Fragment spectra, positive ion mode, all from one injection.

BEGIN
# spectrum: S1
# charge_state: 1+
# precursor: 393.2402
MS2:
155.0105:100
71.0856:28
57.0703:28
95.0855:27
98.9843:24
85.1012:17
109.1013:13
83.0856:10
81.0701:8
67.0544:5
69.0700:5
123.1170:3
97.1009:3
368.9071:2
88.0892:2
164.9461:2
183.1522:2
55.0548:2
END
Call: The ion is C19H38O6P+. Likely class: Glycerophospholipids. (p = 1.00). It comes off at 12.4 min.
Chance of each structure for C19H37O6P [M+H]+: CPA(16:0/0:0), CCCCCCCCCCCCCCCC(=O)OCC1COP(=O)(O)O1 30%; other 70%
Fragment ions: 57.0703: C4H9+; 67.0544: C5H7+; 69.0700: C5H9+; 71.0856: C5H11+; 81.0701: C6H9+; 83.0856: C6H11+; 85.1012: C6H13+; 95.0855: C7H11+; 98.9843: H4O4P+; 109.1013: C8H13+; 155.0105: C3H8O5P+

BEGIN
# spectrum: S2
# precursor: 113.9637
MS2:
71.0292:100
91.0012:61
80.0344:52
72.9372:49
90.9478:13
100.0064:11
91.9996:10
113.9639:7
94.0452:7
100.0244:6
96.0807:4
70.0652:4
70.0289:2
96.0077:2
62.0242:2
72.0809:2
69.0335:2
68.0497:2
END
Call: Not annotated. It comes off at 12.4 min.

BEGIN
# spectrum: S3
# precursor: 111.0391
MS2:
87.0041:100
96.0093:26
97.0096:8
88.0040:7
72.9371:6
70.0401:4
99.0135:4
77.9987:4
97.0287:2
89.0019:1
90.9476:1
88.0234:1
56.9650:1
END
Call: Unassigned. It comes off at 12.4 min.

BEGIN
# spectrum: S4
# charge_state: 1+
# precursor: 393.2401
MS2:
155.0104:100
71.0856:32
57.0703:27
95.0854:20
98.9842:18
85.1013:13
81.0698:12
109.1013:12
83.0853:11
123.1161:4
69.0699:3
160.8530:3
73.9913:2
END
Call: The ion is C19H38O6P+. Likely class: Glycerophospholipids. (p = 1.00). It comes off at 12.5 min.
Chance of each structure for C19H37O6P [M+H]+: CPA(16:0/0:0), CCCCCCCCCCCCCCCC(=O)OCC1COP(=O)(O)O1 30%; other 70%
Fragment ions: 57.0703: C4H9+; 71.0856: C5H11+; 81.0698: C6H9+; 83.0853: C6H11+; 85.1013: C6H13+; 95.0854: C7H11+; 98.9842: H4O4P+; 109.1013: C8H13+; 123.1161: C9H15+; 155.0104: C3H8O5P+

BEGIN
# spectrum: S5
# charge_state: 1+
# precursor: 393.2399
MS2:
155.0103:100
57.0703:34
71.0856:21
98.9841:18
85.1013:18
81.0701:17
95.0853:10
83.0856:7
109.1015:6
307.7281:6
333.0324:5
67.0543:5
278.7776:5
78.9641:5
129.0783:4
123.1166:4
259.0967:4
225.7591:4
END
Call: The ion is C19H38O6P+. Likely class: Glycerophospholipids. (p = 1.00). It comes off at 12.6 min.
Chance of each structure for C19H37O6P [M+H]+: CPA(16:0/0:0), CCCCCCCCCCCCCCCC(=O)OCC1COP(=O)(O)O1 30%; other 70%
Fragment ions: 57.0703: C4H9+; 67.0543: C5H7+; 71.0856: C5H11+; 81.0701: C6H9+; 83.0856: C6H11+; 85.1013: C6H13+; 95.0853: C7H11+; 98.9841: H4O4P+; 109.1015: C8H13+; 123.1166: C9H15+; 155.0103: C3H8O5P+

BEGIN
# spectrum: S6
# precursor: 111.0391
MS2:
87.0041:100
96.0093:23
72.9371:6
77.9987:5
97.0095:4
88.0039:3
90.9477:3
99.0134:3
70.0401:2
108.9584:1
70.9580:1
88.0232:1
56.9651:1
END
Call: No annotation. It comes off at 12.7 min.

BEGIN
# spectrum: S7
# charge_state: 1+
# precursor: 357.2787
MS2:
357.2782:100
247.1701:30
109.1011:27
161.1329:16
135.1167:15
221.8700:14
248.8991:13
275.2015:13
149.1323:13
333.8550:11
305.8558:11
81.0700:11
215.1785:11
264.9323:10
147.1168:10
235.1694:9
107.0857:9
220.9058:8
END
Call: The ion is C24H37O2+. (p = 0.93). It comes off at 12.8 min.
Fragment ions: 81.0700: C6H9+; 107.0857: C8H11+; 109.1011: C8H13+; 135.1167: C10H15+; 147.1168: C11H15+; 149.1323: C11H17+; 161.1329: C12H17+; 215.1785: C16H23+; 235.1694: C15H23O2+; 247.1701: C16H23O2+; 275.2015: C18H27O2+; 357.2782: C24H37O2+ (precursor)

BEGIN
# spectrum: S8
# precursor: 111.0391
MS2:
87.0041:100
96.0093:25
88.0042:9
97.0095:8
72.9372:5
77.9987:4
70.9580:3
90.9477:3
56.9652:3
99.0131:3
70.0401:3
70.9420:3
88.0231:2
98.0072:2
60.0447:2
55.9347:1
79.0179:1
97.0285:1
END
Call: Unknown. It comes off at 13.1 min.

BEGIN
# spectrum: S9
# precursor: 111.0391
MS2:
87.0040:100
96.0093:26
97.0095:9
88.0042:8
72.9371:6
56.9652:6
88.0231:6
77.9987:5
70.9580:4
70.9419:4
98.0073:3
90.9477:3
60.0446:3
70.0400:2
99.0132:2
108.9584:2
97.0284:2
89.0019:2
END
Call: No annotation. It comes off at 13.2 min.

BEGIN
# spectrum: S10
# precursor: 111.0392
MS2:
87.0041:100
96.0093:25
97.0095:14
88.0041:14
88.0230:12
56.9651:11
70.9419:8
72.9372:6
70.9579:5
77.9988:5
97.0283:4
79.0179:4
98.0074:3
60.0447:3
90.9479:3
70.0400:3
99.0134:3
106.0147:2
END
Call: Unassigned. It comes off at 13.4 min.

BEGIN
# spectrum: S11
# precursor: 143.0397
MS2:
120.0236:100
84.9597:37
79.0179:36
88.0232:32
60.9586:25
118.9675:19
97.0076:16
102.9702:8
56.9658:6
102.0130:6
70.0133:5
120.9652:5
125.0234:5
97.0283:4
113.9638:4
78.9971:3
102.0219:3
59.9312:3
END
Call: No annotation. It comes off at 13.4 min.

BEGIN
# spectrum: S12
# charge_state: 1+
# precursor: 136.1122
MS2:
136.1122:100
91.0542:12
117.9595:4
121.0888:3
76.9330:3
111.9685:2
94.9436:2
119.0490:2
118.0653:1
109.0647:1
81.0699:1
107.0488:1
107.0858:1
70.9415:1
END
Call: The ion is C9H14N+. Likely class: Benzene and substituted derivatives. (p = 0.99). It comes off at 13.4 min.
Fragment ions: 81.0699: C6H9+; 91.0542: C7H7+; 107.0858: C8H11+; 121.0888: C8H11N+•; 136.1122: C9H14N+ (precursor)

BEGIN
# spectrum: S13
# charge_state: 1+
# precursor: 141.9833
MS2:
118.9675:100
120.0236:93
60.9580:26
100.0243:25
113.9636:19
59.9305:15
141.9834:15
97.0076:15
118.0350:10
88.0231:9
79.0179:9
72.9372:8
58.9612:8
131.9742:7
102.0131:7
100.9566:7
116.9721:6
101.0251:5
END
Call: Unassigned. It comes off at 13.5 min.

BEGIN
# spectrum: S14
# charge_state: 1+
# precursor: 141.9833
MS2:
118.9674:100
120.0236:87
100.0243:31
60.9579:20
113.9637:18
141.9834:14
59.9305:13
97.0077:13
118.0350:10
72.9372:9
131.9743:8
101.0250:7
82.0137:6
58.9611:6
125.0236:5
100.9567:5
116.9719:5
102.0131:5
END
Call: Unassigned. It comes off at 13.6 min.

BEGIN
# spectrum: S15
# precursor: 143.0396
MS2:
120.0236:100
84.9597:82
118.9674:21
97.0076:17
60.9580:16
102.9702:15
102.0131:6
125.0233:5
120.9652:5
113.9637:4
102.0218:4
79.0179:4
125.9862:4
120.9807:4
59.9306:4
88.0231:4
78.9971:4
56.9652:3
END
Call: Not annotated. It comes off at 13.6 min.

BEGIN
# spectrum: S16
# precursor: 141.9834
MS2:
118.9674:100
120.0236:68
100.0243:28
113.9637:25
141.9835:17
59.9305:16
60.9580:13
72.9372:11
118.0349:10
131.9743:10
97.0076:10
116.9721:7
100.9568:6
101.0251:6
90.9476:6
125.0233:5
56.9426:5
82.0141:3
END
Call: Not annotated. It comes off at 13.7 min.

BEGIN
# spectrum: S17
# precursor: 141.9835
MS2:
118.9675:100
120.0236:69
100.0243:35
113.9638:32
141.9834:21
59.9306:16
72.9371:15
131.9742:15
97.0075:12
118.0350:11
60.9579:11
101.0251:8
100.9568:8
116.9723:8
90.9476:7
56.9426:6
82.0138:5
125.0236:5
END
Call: No confident match or formula. It comes off at 13.8 min.

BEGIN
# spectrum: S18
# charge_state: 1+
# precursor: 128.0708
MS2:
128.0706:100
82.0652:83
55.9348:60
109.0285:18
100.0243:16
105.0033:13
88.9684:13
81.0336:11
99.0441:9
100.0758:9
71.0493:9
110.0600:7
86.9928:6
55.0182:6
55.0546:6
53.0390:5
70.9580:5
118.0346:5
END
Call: The ion is C6H10NO2+. (p = 0.98). It comes off at 14.6 min.
Fragment ions: 53.0390: C4H5+; 55.0182: C3H3O+; 55.0546: C4H7+; 71.0493: C4H7O+; 81.0336: C5H5O+; 82.0652: C5H8N+; 99.0441: C5H7O2+; 100.0758: C5H10NO+; 110.0600: C6H8NO+; 128.0706: C6H10NO2+ (precursor)

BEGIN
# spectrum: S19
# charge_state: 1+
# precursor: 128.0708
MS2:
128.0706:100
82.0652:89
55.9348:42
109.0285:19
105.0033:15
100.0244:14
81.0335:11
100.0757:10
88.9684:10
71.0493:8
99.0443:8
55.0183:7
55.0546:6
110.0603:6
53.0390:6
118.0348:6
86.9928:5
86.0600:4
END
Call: The ion is C6H10NO2+. (p = 0.98). It comes off at 14.8 min.
Fragment ions: 53.0390: C4H5+; 55.0183: C3H3O+; 55.0546: C4H7+; 71.0493: C4H7O+; 81.0335: C5H5O+; 82.0652: C5H8N+; 86.0600: C4H8NO+; 99.0443: C5H7O2+; 100.0757: C5H10NO+; 110.0603: C6H8NO+; 128.0706: C6H10NO2+ (precursor)

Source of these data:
Source given for the study: Mammalia
Instrument: Q Exactive
Extract: 50% methanol
Method: LC-MS/MS, Q Exactive, DDA
Material: in vitro digested food
Title: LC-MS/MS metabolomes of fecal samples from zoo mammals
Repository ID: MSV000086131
